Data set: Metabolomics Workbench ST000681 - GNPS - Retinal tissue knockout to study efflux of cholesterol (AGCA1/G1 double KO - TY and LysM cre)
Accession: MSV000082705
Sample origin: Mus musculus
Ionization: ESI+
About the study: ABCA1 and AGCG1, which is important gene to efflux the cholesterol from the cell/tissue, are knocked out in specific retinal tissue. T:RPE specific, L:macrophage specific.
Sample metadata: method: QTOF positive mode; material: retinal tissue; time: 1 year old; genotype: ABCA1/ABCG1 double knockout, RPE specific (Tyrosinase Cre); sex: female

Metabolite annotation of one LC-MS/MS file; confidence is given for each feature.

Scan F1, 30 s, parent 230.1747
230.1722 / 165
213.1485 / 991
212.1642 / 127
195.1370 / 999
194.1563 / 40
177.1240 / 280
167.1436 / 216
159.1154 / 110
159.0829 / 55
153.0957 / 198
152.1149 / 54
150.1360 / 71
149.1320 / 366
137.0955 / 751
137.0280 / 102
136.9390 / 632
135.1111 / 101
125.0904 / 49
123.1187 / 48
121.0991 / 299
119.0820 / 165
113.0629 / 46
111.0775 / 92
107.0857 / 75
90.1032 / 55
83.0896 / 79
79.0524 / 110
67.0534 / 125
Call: Likely formula C12H20O3 ([M+NH4]+, ion C12H24NO3+). Class: Lactones. (p = 0.91)

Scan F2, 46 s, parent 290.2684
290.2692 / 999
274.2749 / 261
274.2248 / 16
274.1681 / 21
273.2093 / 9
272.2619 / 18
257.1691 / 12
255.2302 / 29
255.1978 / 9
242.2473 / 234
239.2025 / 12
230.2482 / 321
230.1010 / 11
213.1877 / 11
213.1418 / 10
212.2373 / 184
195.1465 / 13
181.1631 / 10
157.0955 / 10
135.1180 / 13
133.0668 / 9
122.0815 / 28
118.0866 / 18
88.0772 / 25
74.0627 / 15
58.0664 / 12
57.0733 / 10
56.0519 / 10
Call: Ion formula C16H36NO3+; adduct and structure open. Class: Organonitrogen compounds. (p = 0.95).
Ranked candidates for C16H36NO3 [M]+: 0.20 dodecyl-hydroxy-bis(2-hydroxyethyl)azanium, CCCCCCCCCCCC[N+](O)(CCO)CCO; 0.80 something else

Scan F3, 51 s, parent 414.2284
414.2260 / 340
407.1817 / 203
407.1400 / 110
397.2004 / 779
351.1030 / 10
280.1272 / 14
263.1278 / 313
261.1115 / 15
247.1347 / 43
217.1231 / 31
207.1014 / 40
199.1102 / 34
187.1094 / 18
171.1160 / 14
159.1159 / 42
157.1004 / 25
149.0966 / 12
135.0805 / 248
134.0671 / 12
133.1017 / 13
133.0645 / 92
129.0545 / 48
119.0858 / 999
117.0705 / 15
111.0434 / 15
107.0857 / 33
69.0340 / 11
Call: Fragment formulas: 397.2004 C24H29O5+, 263.1278 C15H19O4+, 135.0805 C9H11O+, 119.0858 C9H11+. Ion formula C24H32NO5+; adduct and structure open. (p = 0.99)

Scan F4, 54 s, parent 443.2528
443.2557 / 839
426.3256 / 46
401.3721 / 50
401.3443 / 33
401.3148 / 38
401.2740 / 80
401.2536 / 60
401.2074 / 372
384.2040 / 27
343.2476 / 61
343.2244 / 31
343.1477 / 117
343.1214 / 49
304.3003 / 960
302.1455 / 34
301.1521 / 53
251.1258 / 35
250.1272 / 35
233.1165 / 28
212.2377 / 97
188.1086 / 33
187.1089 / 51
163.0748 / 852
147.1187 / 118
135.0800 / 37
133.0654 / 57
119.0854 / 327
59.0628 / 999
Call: Not annotated.

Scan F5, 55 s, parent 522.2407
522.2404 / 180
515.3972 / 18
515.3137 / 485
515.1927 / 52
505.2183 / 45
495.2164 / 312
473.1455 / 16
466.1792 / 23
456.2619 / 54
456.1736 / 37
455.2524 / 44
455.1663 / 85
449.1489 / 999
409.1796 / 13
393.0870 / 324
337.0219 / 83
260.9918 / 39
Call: Not annotated.

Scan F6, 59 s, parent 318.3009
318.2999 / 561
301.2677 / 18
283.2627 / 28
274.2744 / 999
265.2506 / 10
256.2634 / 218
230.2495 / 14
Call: Ion formula C18H40NO3+; adduct and structure open. (p = 1.00)

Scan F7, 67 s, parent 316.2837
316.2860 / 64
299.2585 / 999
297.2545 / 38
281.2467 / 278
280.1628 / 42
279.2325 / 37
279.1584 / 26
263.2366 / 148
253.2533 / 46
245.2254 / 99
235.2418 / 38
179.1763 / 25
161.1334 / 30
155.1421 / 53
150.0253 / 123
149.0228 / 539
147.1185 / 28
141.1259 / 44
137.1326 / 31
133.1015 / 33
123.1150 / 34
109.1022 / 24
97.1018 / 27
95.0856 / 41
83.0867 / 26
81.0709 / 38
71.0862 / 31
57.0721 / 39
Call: Likely formula C18H34O3 ([M+NH4]+, ion C18H38NO3+). (p = 0.96).
Ranked candidates for C18H34O3 [M+NH4]+: 0.11 10-Oxooctadecanoic acid, CCCCCCCCC(=O)CCCCCCCCC(=O)O; 0.11 FA 18:1+1O, CCCCCCCCC1OC1CCCCCCCC(=O)O; 0.10 9-Oxooctadecanoic acid, CCCCCCCCCC(=O)CCCCCCCC(=O)O; 0.04 12-Oxooctadecanoic acid, CCCCCCC(=O)CCCCCCCCCCC(=O)O; 0.04 11-Oxooctadecanoic acid, CCCCCCCC(=O)CCCCCCCCCC(=O)O; 0.60 something else

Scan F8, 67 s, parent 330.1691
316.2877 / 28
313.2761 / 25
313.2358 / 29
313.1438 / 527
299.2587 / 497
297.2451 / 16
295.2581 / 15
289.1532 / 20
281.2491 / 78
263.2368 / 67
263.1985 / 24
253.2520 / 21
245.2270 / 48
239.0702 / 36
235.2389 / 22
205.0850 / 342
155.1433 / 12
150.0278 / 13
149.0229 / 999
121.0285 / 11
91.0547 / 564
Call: Main product ions: 313.1438 C19H21O4+, 205.0850 C12H13O3+, 149.0229 C8H5O3+, 91.0547 C7H7+. Benzyl butyl phthalate, CCCCOC(=O)c1ccccc1C(=O)OCc1ccccc1 or a close isomer (C19H20O4, [M+NH4]+). (p = 0.96).
Ranked candidates for C19H20O4 [M+NH4]+: 0.96 Benzyl butyl phthalate, CCCCOC(=O)c1ccccc1C(=O)OCc1ccccc1; 0.04 something else

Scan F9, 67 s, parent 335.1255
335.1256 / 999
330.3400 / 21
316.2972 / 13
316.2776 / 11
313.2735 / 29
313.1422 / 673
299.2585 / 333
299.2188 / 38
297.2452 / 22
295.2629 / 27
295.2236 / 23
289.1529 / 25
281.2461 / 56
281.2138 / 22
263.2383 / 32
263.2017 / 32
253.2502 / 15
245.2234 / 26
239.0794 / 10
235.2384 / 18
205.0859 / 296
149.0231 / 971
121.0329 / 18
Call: Ion formula C16H24KO5+; adduct and structure open. This ion alone may not settle the call. (p = 0.91)

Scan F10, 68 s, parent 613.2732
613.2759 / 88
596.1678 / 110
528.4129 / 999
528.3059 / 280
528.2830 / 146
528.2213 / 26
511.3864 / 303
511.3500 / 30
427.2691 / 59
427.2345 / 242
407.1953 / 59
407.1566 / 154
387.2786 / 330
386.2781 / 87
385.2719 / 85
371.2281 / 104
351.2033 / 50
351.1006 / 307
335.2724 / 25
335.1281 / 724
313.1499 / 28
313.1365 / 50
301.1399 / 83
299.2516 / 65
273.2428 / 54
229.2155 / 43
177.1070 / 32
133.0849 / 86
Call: Not annotated.

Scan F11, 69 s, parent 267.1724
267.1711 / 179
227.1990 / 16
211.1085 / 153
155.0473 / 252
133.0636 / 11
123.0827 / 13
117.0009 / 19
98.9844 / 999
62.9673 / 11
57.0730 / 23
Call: Peaks explained: 211.1085 C8H20O4P+, 155.0473 C4H12O4P+, 98.9844 H4O4P+. C12H27O4P, seen as [M+H]+; assigned to Tributyl phosphate, CCCCOP(=O)(OCCCC)OCCCC. Class: Organic phosphoric acids and derivatives. (p = 0.92).
Ranked candidates for C12H27O4P [M+H]+: 0.92 Tributyl phosphate, CCCCOP(=O)(OCCCC)OCCCC; 0.08 something else

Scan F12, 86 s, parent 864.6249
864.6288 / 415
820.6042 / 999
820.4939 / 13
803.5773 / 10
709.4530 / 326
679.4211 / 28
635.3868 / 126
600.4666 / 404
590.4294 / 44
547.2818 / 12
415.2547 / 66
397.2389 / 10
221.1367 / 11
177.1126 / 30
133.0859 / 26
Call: Not annotated.

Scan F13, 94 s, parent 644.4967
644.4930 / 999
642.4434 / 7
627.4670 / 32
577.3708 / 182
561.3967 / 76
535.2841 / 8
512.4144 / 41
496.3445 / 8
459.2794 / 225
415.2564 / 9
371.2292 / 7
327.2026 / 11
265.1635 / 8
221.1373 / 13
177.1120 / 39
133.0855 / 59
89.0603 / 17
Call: Likely formula C32H66O11 ([M+NH4]+, ion C32H70NO11+). Class: Organooxygen compounds. (p = 0.95).
Ranked candidates for C32H66O11 [M+NH4]+: 0.24 CCCCCCCCCCCCOCCOCCOCCOCCOCCOCCOCCOCCOCCOCCO; 0.04 CCCCCCCCCCC(C)OCCOCCOCCOCCOCCOCCOCCOCCOCCOCCO (in silico); 0.03 CC(C)CC(C)CC(CC(C)C)OCCOCCOCCOCCOCCOCCOCCOCCOCCOCCO; 0.69 something else

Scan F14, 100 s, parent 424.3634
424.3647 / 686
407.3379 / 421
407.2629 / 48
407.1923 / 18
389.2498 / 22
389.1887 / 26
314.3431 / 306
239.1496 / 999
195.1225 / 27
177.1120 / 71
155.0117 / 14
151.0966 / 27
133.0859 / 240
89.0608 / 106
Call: Fragment formulas: 407.3379 C22H47O6+, 239.1496 C10H23O6+. Ion formula C22H50NO6+; adduct and structure open. Class: Organooxygen compounds. (p = 0.99)

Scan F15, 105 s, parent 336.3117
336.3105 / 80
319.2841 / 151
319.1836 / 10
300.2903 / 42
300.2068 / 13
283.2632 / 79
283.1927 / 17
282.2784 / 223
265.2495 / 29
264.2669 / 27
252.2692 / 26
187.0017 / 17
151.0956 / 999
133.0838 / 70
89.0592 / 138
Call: Assigned ions: 319.2841 C18H39O4+, 282.2784 C18H36NO+, 151.0956 C6H15O4+. Ion formula C18H42NO4+; adduct and structure open. Class: Organooxygen compounds. (p = 1.00)

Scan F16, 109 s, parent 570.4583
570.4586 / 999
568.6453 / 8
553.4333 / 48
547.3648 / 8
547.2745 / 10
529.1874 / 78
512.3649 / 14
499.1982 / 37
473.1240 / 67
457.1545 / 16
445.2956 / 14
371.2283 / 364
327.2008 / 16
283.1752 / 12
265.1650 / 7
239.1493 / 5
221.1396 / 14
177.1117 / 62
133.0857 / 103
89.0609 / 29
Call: Likely formula C29H60O9 ([M+NH4]+, ion C29H64NO9+). (p = 0.93).
Ranked candidates for C29H60O9 [M+NH4]+: 0.23 CCCCCCCCCCCC(C)OCCOCCOCCOCCOCCOCCOCCOCCO; 0.06 CCCCCCCCCCCCCOCCOCCOCCOCCOCCOCCOCCOCCO; 0.03 CCCCCCC(CCCCCC)OCCOCCOCCOCCOCCOCCOCCOCCO (in silico); 0.68 something else

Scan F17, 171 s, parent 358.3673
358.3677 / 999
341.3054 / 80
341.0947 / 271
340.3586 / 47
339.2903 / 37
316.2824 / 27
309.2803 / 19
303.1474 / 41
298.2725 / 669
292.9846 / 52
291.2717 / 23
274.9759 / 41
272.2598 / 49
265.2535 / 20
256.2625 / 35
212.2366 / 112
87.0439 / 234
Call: Unknown.

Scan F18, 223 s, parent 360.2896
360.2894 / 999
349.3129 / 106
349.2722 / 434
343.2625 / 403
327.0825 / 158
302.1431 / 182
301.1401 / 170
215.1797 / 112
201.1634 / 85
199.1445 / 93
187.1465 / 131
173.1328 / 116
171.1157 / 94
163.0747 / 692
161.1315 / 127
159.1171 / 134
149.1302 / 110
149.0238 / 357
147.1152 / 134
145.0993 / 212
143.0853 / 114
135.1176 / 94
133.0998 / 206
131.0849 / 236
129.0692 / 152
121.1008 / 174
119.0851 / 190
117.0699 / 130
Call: Ion formula C23H38NO2+; adduct and structure open. (p = 0.97)

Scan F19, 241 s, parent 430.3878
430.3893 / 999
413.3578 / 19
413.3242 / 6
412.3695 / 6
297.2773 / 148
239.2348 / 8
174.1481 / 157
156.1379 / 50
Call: Main product ions: 297.2773 C19H37O2+, 174.1481 C9H20NO2+, 156.1379 C9H18NO+. Likely formula C25H51NO4 ([M+H]+, ion C25H52NO4+). Class: Fatty Acyls. (p = 0.97).
Ranked candidates for C25H51NO4 [M+H]+: 0.17 CCCCCCCCCCCCCCCC(=O)OC(C)CN(CC(C)O)CC(C)O (in silico); 0.83 something else

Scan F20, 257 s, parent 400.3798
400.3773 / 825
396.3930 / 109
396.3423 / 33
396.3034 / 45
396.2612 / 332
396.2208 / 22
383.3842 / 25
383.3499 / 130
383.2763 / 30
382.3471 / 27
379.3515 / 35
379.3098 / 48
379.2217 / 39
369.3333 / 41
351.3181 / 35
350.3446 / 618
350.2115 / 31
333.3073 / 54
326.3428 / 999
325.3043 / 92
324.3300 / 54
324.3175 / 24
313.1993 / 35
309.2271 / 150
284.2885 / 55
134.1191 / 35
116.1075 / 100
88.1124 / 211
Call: Ion formula C24H50NO3+; adduct and structure open. Class: Fatty Acyls. (p = 0.98)

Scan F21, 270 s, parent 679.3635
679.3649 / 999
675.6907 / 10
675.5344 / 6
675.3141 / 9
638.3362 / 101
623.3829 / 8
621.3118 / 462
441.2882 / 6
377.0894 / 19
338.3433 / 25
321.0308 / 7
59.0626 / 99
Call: No confident match or formula.

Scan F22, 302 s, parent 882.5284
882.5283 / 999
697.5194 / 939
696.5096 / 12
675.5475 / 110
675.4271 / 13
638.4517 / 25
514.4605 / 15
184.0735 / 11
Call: Fragments are those of a phosphatidylserine. Mass fits PS 44:11, C50H76NO10P, as [M+H]+.
